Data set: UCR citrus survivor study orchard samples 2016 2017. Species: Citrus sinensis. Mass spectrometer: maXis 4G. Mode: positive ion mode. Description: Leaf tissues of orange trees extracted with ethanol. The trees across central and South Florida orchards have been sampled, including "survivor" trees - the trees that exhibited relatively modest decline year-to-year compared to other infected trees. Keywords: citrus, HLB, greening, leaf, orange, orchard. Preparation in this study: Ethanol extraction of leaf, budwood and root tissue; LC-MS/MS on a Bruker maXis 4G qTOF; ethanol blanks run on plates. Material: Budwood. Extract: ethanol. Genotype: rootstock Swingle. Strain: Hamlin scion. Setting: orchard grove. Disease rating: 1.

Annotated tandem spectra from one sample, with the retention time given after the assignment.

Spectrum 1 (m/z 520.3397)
(104.1066,33) <C5H14NO+>
(124.9986,5)
(184.0739,97) <C5H15NO4P+>
(185.0748,2)
(258.1107,7) <C8H21NO6P+>
(337.2697,3)
(356.2402,2)
(451.4927,3)
(482.9506,2)
(498.4930,7)
(502.3292,6) <C26H49NO6P+ (loss of H2O)>
(503.3254,3)
(507.5109,3)
(520.3415,100) <C26H51NO7P+ (precursor)>
Call: Fragments are those of a lysophosphatidylcholine. Mass fits LPC 18:2, C26H50NO7P, as [M+H]+. Elutes at 417 s.

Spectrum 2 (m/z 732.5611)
(262.2549,18) <C18H32N+>
(263.2331,6)
(263.2587,4)
(272.2595,5) <C16H34NO2+>
(280.2664,19) <C18H34NO+>
(298.2756,11) <C18H36NO2+>
(299.2808,3)
(534.4918,7) <C34H64NO3+ (loss of C6H14O7)>
(535.4949,4)
(552.5023,35) <C34H66NO4+ (loss of C6H12O6)>
(553.5065,15)
(554.5026,3)
(570.5110,100) <C34H68NO5+ (loss of C6H10O5)>
(571.5143,24)
(572.5178,4)
(732.5593,6) <C40H78NO10+ (precursor)>
Call: Ion C40H78NO10+, likely [M+H]+ of C40H77NO10; structure open. Likely class: Sphingolipids. Estimated probability 0.95. Elutes at 669 s.

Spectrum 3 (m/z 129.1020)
(87.0916,15) <C4H11N2+ (loss of C2H2O)>
(88.0736,7)
(93.9570,4)
(129.1035,100) <C6H13N2O+ (precursor)>
Call: The ion is C6H13N2O+. Estimated probability 0.99. Elutes at 875 s.

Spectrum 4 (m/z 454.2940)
(155.0111,4)
(192.8793,4)
(205.0963,4)
(227.1328,4)
(229.0911,4)
(278.9760,4)
(282.2825,13) <C18H36NO+ (loss of C3H9O6P)>
(313.2752,100) <C19H37O3+ (loss of C2H8NO4P)>
(314.2799,14)
(315.2750,4)
(322.1518,4)
(347.9171,4)
(368.1252,4)
(370.8836,5)
(377.4477,4)
(388.8928,7)
(391.2106,4)
(393.2444,10) <C19H38O6P+ (loss of C2H7NO)>
(436.2806,24) <C21H43NO6P+ (loss of H2O)>
(437.2809,5)
(446.5489,4)
(454.2955,75) <C21H45NO7P+ (precursor)>
Call: [M+H]+ of LPE 16:0, C21H44NO7P (rule-based lipid annotation). The spectrum gives chain length, not branching or attachment site. Elutes at 430 s.

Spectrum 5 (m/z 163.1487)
(79.0576,3)
(81.0693,13) <C6H9+ (loss of C6H10)>
(82.0728,2)
(83.0866,1) <C6H11+ (loss of C6H8)>
(84.9616,1)
(93.0691,3) <C7H9+ (loss of C5H10)>
(95.0523,1)
(95.0769,1)
(105.0455,1)
(105.0718,1)
(107.0871,21) <C8H11+ (loss of C4H8)>
(108.0921,1)
(109.0679,1)
(121.1011,3) <C9H13+ (loss of C3H6)>
(135.1158,2)
(163.1488,100) <C12H19+ (precursor)>
Call: The ion is C12H19+. Estimated probability 1.00. Elutes at 480 s.

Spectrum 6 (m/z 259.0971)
(173.0617,2) <C11H9O2+ (loss of C4H6O2)>
(179.0341,1) <C9H7O4+ (loss of C6H8)>
(183.2087,1)
(188.0435,1)
(189.0585,2)
(201.0542,4) <C12H9O3+ (loss of C3H6O)>
(202.0917,2)
(203.0358,2) <C11H7O4+ (loss of C4H8)>
(205.0500,6) <C11H9O4+ (loss of C4H6)>
(216.0775,2)
(217.0519,5) <C12H9O4+ (loss of C3H6)>
(217.0916,2)
(222.0117,1)
(226.0625,2)
(227.0697,4) <C14H11O3+ (loss of CH4O)>
(228.0761,5)
(229.0488,13) <C13H9O4+ (loss of C2H6)>
(243.0632,2)
(244.0690,5)
(252.9519,3)
(254.9604,2)
(259.0982,100) <C15H15O4+ (precursor)>
Call: The ion is C15H15O4+. Estimated probability 0.99. Elutes at 477 s.

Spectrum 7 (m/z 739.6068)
(359.2460,2)
(378.2896,14)
(378.7922,6)
(379.2930,2)
(381.2988,100)
(382.3014,22)
(383.3065,2)
(557.4456,10) <C32H61O7+ (loss of C10H23NaO)>
(557.9453,7)
(558.4512,2)
Call: The ion is C42H84NaO8+. Estimated probability 0.97. Elutes at 622 s.

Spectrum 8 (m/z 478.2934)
(83.0905,6)
(97.0646,5) <C6H9O+>
(142.0154,5) <C5H4NO4+>
(142.0290,5)
(142.9456,5)
(196.1679,7)
(251.0665,15) <C9H16O6P+>
(259.0970,6)
(297.0178,5)
(337.2752,64) <C21H37O3+ (loss of C2H8NO4P)>
(338.2783,12)
(351.1466,5)
(379.8897,5)
(388.3603,6)
(388.6840,7)
(416.7582,5)
(426.8593,8)
(455.5006,6)
(460.2719,12)
(462.2822,6)
(476.2748,5)
(478.2911,100) <C23H45NO7P+ (precursor)>
Call: lysophosphatidylethanolamine; LPE 18:2; C23H44NO7P; [M+H]+. Elutes at 414 s.

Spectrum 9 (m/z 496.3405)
(86.0978,2) <C5H12N+>
(104.1074,15) <C5H14NO+>
(124.9990,4) <C2H6O4P+>
(181.0246,1)
(184.0176,2)
(184.0746,48) <C5H15NO4P+>
(185.0777,4)
(236.1499,2)
(258.1110,2)
(265.0694,1)
(303.0640,1)
(308.9172,1)
(313.2765,4) <C19H37O3+ (loss of C5H14NO4P)>
(399.8627,1)
(400.3345,1)
(436.1993,1)
(478.3264,3) <C24H49NO6P+ (loss of H2O)>
(479.3332,2)
(494.2447,3)
(496.3412,100) <C24H51NO7P+ (precursor)>
Call: Level 3: LPC 16:0 | C24H50NO7P | [M+H]+. Elutes at 437 s.
